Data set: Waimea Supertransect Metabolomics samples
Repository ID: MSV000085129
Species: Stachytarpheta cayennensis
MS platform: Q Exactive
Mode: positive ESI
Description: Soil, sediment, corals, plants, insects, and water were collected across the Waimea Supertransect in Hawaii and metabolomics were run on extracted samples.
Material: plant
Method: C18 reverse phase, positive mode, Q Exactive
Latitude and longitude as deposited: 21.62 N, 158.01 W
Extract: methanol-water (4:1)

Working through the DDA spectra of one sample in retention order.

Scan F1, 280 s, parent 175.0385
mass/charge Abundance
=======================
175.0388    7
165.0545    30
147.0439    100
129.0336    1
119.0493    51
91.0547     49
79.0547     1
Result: Ion formula C10H7O3+; adduct and structure open.
Assigned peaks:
175.0388 C10H7O3+ (precursor)
147.0439 C9H7O2+ loss of CO
119.0493 C8H7O+ loss of C2O2
91.0547 C7H7+ loss of C3O3

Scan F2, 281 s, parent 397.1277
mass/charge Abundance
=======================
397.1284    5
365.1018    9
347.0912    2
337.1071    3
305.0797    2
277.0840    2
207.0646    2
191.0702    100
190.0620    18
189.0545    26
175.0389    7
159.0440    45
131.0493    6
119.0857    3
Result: Ion formula C22H21O7+; adduct and structure open.
Assigned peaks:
397.1284 C22H21O7+ (precursor)
365.1018 C21H17O6+ loss of CH4O
191.0702 C11H11O3+
190.0620 C11H10O3+•
189.0545 C11H9O3+
175.0389 C10H7O3+
159.0440 C10H7O2+
131.0493 C9H7O+

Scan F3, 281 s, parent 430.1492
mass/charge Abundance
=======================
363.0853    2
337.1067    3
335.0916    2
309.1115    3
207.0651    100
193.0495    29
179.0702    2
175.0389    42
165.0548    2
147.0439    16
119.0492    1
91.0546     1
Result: Ion formula C22H24NO8+; adduct and structure open.
Assigned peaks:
207.0651 C11H11O4+
193.0495 C10H9O4+
175.0389 C10H7O3+
147.0439 C9H7O2+

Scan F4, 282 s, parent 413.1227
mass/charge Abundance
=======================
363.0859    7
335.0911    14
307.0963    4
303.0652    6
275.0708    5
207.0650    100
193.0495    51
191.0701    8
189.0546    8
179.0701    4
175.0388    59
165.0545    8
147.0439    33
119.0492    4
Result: Tentative composition C22H21O8+.
Assigned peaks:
363.0859 C21H15O6+ loss of CH6O2
335.0911 C20H15O5+ loss of C2H6O3
307.0963 C19H15O4+
303.0652 C19H11O4+
275.0708 C18H11O3+
207.0650 C11H11O4+
193.0495 C10H9O4+
191.0701 C11H11O3+
189.0546 C11H9O3+
179.0701 C10H11O3+
175.0388 C10H7O3+
165.0545 C9H9O3+
147.0439 C9H7O2+
119.0492 C8H7O+

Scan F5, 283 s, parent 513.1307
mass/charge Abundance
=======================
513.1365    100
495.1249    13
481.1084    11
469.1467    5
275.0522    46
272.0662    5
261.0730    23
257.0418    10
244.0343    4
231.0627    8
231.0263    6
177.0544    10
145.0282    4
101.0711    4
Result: No confident match or formula.

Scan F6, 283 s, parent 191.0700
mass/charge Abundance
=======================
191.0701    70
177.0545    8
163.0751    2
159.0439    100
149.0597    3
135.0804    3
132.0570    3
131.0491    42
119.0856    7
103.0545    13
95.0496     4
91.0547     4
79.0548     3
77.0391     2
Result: Ion formula C11H11O3+; adduct and structure open.
Assigned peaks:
191.0701 C11H11O3+ (precursor)
177.0545 C10H9O3+ loss of CH2
159.0439 C10H7O2+ loss of CH4O
131.0491 C9H7O+ loss of C2H4O2
119.0856 C9H11+ loss of C2O3
103.0545 C8H7+ loss of C3H4O3
95.0496 C6H7O+ loss of C5H4O2
91.0547 C7H7+

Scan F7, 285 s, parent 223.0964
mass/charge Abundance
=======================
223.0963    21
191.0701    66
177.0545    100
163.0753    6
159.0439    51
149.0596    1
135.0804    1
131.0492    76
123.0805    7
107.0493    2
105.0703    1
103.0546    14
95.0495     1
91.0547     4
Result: Ion formula C12H15O4+; adduct and structure open.
Assigned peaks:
223.0963 C12H15O4+ (precursor)
191.0701 C11H11O3+ loss of CH4O
177.0545 C10H9O3+ loss of C2H6O
163.0753 C10H11O2+ loss of C2H4O2
159.0439 C10H7O2+ loss of C2H8O2
131.0492 C9H7O+ loss of C3H8O3
123.0805 C8H11O+
103.0546 C8H7+

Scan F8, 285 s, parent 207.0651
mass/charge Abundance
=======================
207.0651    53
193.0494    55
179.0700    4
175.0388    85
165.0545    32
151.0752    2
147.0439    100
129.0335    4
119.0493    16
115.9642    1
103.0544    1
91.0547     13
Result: Ion formula C11H11O4+; adduct and structure open.
Assigned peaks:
207.0651 C11H11O4+ (precursor)
193.0494 C10H9O4+ loss of CH2
179.0700 C10H11O3+ loss of CO
175.0388 C10H7O3+ loss of CH4O
165.0545 C9H9O3+ loss of C2H2O
147.0439 C9H7O2+ loss of C2H4O2
119.0493 C8H7O+ loss of C3H4O3
91.0547 C7H7+

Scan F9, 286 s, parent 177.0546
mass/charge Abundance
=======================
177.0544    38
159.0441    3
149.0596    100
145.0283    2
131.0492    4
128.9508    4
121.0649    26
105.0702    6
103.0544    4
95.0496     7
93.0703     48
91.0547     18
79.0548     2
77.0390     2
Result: Ion formula C10H9O3+; adduct and structure open. Likely class: Benzofurans.
Assigned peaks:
177.0544 C10H9O3+ (precursor)
149.0596 C9H9O2+ loss of CO
131.0492 C9H7O+ loss of CH2O2
121.0649 C8H9O+ loss of C2O2
105.0702 C8H9+ loss of C2O3
103.0544 C8H7+ loss of C2H2O3
95.0496 C6H7O+ loss of C4H2O2
93.0703 C7H9+ loss of C3O3
91.0547 C7H7+ loss of C3H2O3

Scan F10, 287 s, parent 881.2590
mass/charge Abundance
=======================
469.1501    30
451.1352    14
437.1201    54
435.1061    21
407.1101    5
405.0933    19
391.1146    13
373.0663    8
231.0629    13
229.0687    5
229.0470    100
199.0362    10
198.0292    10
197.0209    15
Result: Unassigned.

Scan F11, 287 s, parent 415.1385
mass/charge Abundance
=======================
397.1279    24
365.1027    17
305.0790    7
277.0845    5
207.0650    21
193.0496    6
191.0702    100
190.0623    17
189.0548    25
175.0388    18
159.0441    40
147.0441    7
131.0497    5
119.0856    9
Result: Ion formula C22H23O8+; adduct and structure open.
Assigned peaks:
397.1279 C22H21O7+ loss of H2O
365.1027 C21H17O6+ loss of CH6O2
207.0650 C11H11O4+
193.0496 C10H9O4+
191.0702 C11H11O3+
190.0623 C11H10O3+•
189.0548 C11H9O3+
175.0388 C10H7O3+
159.0441 C10H7O2+
147.0441 C9H7O2+
131.0497 C9H7O+
119.0856 C9H11+

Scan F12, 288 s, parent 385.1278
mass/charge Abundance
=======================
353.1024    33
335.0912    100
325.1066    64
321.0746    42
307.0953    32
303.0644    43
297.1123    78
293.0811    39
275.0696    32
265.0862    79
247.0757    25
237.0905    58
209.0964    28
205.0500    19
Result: Ion formula C21H21O7+; adduct and structure open.
Assigned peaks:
353.1024 C20H17O6+ loss of CH4O
335.0912 C20H15O5+ loss of CH6O2
325.1066 C19H17O5+ loss of C2H4O2
297.1123 C18H17O4+ loss of C3H4O3
293.0811 C18H13O4+ loss of C3H8O3
275.0696 C18H11O3+
265.0862 C17H13O3+
247.0757 C17H11O2+
237.0905 C16H13O2+
209.0964 C15H13O+
205.0500 C11H9O4+

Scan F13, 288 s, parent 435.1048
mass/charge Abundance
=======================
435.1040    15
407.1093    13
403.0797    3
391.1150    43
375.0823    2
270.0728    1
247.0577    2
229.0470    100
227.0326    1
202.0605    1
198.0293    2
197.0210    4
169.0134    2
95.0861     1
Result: Ion formula C22H20NaO8+; adduct and structure open.
Assigned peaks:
435.1040 C22H20NaO8+ (precursor)
407.1093 C21H20NaO7+ loss of CO
391.1150 C21H20NaO6+ loss of CO2
229.0470 C11H10NaO4+

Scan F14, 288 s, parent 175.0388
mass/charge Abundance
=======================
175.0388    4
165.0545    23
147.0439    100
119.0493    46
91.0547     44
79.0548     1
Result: Ion formula C10H7O3+; adduct and structure open.
Assigned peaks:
175.0388 C10H7O3+ (precursor)
147.0439 C9H7O2+ loss of CO
119.0493 C8H7O+ loss of C2O2
91.0547 C7H7+ loss of C3O3

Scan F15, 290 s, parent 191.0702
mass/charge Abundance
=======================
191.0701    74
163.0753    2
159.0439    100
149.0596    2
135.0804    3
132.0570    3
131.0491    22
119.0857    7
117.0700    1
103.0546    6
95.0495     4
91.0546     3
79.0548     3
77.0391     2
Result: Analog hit: Sinapyl alcohol | COc1cc(C=CCO)cc(OC)c1O | [M+H-H2O]+ | delta -2.0157 | -H2. (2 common, 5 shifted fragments) Ion formula C11H11O3+. The link is tentative. Possibly an in-source product of F11.
Assigned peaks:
191.0701 C11H11O3+ (precursor)
163.0753 C10H11O2+ loss of CO
159.0439 C10H7O2+ loss of CH4O
149.0596 C9H9O2+ loss of C2H2O
135.0804 C9H11O+ loss of C2O2
131.0491 C9H7O+ loss of C2H4O2
119.0857 C9H11+ loss of C2O3
117.0700 C9H9+ loss of C2H2O3
103.0546 C8H7+ loss of C3H4O3
95.0495 C6H7O+ loss of C5H4O2
91.0546 C7H7+
79.0548 C6H7+
77.0391 C6H5+

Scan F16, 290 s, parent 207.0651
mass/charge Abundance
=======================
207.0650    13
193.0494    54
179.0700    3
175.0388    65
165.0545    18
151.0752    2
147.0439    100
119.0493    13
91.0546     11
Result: Ion formula C11H11O4+; adduct and structure open.
Assigned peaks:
207.0650 C11H11O4+ (precursor)
193.0494 C10H9O4+ loss of CH2
175.0388 C10H7O3+ loss of CH4O
165.0545 C9H9O3+ loss of C2H2O
147.0439 C9H7O2+ loss of C2H4O2
119.0493 C8H7O+ loss of C3H4O3
91.0546 C7H7+

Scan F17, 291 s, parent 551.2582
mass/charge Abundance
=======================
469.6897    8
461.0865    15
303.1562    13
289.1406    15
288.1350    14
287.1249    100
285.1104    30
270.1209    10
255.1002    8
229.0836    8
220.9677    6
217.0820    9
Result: No annotation.

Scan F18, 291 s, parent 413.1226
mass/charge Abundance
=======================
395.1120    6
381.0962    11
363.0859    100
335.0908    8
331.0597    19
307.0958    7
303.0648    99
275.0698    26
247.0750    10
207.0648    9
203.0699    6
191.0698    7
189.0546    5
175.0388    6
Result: Ion formula C22H21O8+; adduct and structure open.
Assigned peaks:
395.1120 C22H19O7+ loss of H2O
381.0962 C21H17O7+ loss of CH4O
363.0859 C21H15O6+ loss of CH6O2
335.0908 C20H15O5+ loss of C2H6O3
331.0597 C20H11O5+ loss of C2H10O3
307.0958 C19H15O4+
303.0648 C19H11O4+
275.0698 C18H11O3+
247.0750 C17H11O2+
207.0648 C11H11O4+
203.0699 C12H11O3+
191.0698 C11H11O3+
189.0546 C11H9O3+
175.0388 C10H7O3+

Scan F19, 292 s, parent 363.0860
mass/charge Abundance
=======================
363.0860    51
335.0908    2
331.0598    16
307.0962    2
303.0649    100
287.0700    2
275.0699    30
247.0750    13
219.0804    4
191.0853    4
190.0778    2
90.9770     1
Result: Tentative composition C21H15O6+.
Assigned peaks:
363.0860 C21H15O6+ (precursor)
331.0598 C20H11O5+ loss of CH4O
303.0649 C19H11O4+ loss of C2H4O2
275.0699 C18H11O3+ loss of C3H4O3
247.0750 C17H11O2+

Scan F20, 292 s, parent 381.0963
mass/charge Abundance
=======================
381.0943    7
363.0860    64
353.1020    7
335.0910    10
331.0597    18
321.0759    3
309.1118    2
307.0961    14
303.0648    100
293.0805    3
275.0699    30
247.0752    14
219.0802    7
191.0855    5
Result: Tentative composition C21H17O7+.
Assigned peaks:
381.0943 C21H17O7+ (precursor)
363.0860 C21H15O6+ loss of H2O
353.1020 C20H17O6+ loss of CO
335.0910 C20H15O5+ loss of CH2O2
331.0597 C20H11O5+ loss of CH6O2
307.0961 C19H15O4+ loss of C2H2O3
303.0648 C19H11O4+ loss of C2H6O3
275.0699 C18H11O3+
247.0752 C17H11O2+
219.0802 C16H11O+
191.0855 C15H11+

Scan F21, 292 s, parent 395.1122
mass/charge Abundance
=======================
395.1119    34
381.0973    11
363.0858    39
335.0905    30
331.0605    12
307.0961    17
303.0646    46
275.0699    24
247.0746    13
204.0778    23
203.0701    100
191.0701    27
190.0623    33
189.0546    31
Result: Ion formula C22H19O7+; adduct and structure open.
Assigned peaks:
395.1119 C22H19O7+ (precursor)
381.0973 C21H17O7+ loss of CH2
363.0858 C21H15O6+ loss of CH4O
331.0605 C20H11O5+ loss of C2H8O2
307.0961 C19H15O4+ loss of C3H4O3
303.0646 C19H11O4+ loss of C3H8O3
275.0699 C18H11O3+
247.0746 C17H11O2+
204.0778 C12H12O3+•
203.0701 C12H11O3+
191.0701 C11H11O3+
190.0623 C11H10O3+•
189.0546 C11H9O3+

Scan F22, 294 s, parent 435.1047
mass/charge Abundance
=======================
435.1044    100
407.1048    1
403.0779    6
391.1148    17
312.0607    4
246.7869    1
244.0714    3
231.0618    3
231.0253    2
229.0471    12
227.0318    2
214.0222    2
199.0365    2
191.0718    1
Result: Ion formula C22H20NaO8+; adduct and structure open.
Assigned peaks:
435.1044 C22H20NaO8+ (precursor)
391.1148 C21H20NaO6+ loss of CO2
312.0607 C15H13NaO6+•
244.0714 C12H13NaO4+•
229.0471 C11H10NaO4+
227.0318 C11H8NaO4+
199.0365 C10H8NaO3+

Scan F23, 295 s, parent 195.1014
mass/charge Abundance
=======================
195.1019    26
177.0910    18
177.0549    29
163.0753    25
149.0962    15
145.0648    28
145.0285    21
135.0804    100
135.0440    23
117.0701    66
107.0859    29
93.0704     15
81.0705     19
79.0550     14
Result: Ion formula C11H15O3+; adduct and structure open.
Assigned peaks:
195.1019 C11H15O3+ (precursor)
177.0910 C11H13O2+ loss of H2O
163.0753 C10H11O2+ loss of CH4O
149.0962 C10H13O+ loss of CH2O2
145.0648 C10H9O+ loss of CH6O2
135.0804 C9H11O+ loss of C2H4O2
135.0440 C8H7O2+ loss of C3H8O
117.0701 C9H9+ loss of C2H6O3
107.0859 C8H11+ loss of C3H4O3
93.0704 C7H9+
81.0705 C6H9+
79.0550 C6H7+

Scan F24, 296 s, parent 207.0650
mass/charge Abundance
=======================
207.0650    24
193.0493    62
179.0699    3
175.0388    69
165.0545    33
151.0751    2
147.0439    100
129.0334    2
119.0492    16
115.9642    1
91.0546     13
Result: Ion formula C11H11O4+; adduct and structure open.
Assigned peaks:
207.0650 C11H11O4+ (precursor)
193.0493 C10H9O4+ loss of CH2
175.0388 C10H7O3+ loss of CH4O
165.0545 C9H9O3+ loss of C2H2O
147.0439 C9H7O2+ loss of C2H4O2
119.0492 C8H7O+ loss of C3H4O3
91.0546 C7H7+

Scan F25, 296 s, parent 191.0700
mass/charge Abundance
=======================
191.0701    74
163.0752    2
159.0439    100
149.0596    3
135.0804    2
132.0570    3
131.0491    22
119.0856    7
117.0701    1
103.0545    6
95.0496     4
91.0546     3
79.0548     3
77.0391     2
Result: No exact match. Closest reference: Sinapyl alcohol, COc1cc(C=CCO)cc(OC)c1O ([M+H-H2O]+ 193.0859), shifted by -2.0157 (-H2). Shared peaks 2, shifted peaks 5. Ion formula C11H11O3+. The scaffold is a hypothesis. Possibly an in-source product of F21.
Assigned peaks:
191.0701 C11H11O3+ (precursor)
163.0752 C10H11O2+ loss of CO
159.0439 C10H7O2+ loss of CH4O
149.0596 C9H9O2+ loss of C2H2O
135.0804 C9H11O+ loss of C2O2
131.0491 C9H7O+ loss of C2H4O2
119.0856 C9H11+ loss of C2O3
117.0701 C9H9+ loss of C2H2O3
103.0545 C8H7+ loss of C3H4O3
95.0496 C6H7O+ loss of C5H4O2
91.0546 C7H7+
79.0548 C6H7+
77.0391 C6H5+

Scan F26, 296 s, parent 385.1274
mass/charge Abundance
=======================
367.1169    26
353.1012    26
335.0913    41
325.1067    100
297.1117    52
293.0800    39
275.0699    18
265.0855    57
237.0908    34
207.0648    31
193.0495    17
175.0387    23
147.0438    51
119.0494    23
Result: Ion formula C21H21O7+; adduct and structure open.
Assigned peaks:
367.1169 C21H19O6+ loss of H2O
353.1012 C20H17O6+ loss of CH4O
335.0913 C20H15O5+ loss of CH6O2
325.1067 C19H17O5+ loss of C2H4O2
297.1117 C18H17O4+ loss of C3H4O3
275.0699 C18H11O3+
265.0855 C17H13O3+
237.0908 C16H13O2+
207.0648 C11H11O4+
193.0495 C10H9O4+
175.0387 C10H7O3+
147.0438 C9H7O2+
119.0494 C8H7O+

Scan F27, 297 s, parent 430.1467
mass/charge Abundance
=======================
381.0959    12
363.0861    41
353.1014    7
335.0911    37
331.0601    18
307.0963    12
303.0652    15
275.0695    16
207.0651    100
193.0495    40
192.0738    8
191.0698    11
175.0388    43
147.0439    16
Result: Not annotated.

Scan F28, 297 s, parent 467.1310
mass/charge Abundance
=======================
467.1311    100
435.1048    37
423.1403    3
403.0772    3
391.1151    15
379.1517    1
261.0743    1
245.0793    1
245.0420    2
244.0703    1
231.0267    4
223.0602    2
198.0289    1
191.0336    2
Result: Likely formula C23H24O9 ([M+Na]+, ion C23H24NaO9+).
Assigned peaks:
467.1311 C23H24NaO9+ (precursor)
435.1048 C22H20NaO8+ loss of CH4O
391.1151 C21H20NaO6+ loss of C2H4O3
245.0420 C11H10NaO5+
231.0267 C10H8NaO5+
223.0602 C11H11O5+
191.0336 C10H7O4+

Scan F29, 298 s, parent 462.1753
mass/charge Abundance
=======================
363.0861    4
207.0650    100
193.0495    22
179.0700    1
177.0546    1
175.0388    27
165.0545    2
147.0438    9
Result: Tentative composition C23H28NO9+.
Assigned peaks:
207.0650 C11H11O4+
193.0495 C10H9O4+
175.0388 C10H7O3+
147.0438 C9H7O2+

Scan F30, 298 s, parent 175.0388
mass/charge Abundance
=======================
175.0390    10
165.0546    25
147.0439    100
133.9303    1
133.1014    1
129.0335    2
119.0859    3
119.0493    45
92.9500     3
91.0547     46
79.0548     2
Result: Ion formula C10H7O3+; adduct and structure open.
Assigned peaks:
175.0390 C10H7O3+ (precursor)
147.0439 C9H7O2+ loss of CO
119.0493 C8H7O+ loss of C2O2
91.0547 C7H7+ loss of C3O3

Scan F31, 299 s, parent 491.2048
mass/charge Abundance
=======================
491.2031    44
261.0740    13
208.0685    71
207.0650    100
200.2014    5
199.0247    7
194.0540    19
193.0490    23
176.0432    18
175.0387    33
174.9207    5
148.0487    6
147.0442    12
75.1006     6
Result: Not annotated.

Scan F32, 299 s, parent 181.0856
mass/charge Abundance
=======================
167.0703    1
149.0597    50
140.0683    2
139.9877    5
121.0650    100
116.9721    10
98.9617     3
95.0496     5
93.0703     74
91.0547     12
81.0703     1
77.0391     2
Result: Ion formula C10H13O3+; adduct and structure open.
Assigned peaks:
149.0597 C9H9O2+ loss of CH4O
121.0650 C8H9O+ loss of C2H4O2
95.0496 C6H7O+ loss of C4H6O2
93.0703 C7H9+ loss of C3H4O3
91.0547 C7H7+ loss of C3H6O3

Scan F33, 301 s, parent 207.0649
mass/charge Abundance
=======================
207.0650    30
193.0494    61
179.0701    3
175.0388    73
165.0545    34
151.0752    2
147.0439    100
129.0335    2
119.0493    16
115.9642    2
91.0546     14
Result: Ion formula C11H11O4+; adduct and structure open.
Assigned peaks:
207.0650 C11H11O4+ (precursor)
193.0494 C10H9O4+ loss of CH2
175.0388 C10H7O3+ loss of CH4O
165.0545 C9H9O3+ loss of C2H2O
147.0439 C9H7O2+ loss of C2H4O2
119.0493 C8H7O+ loss of C3H4O3
91.0546 C7H7+
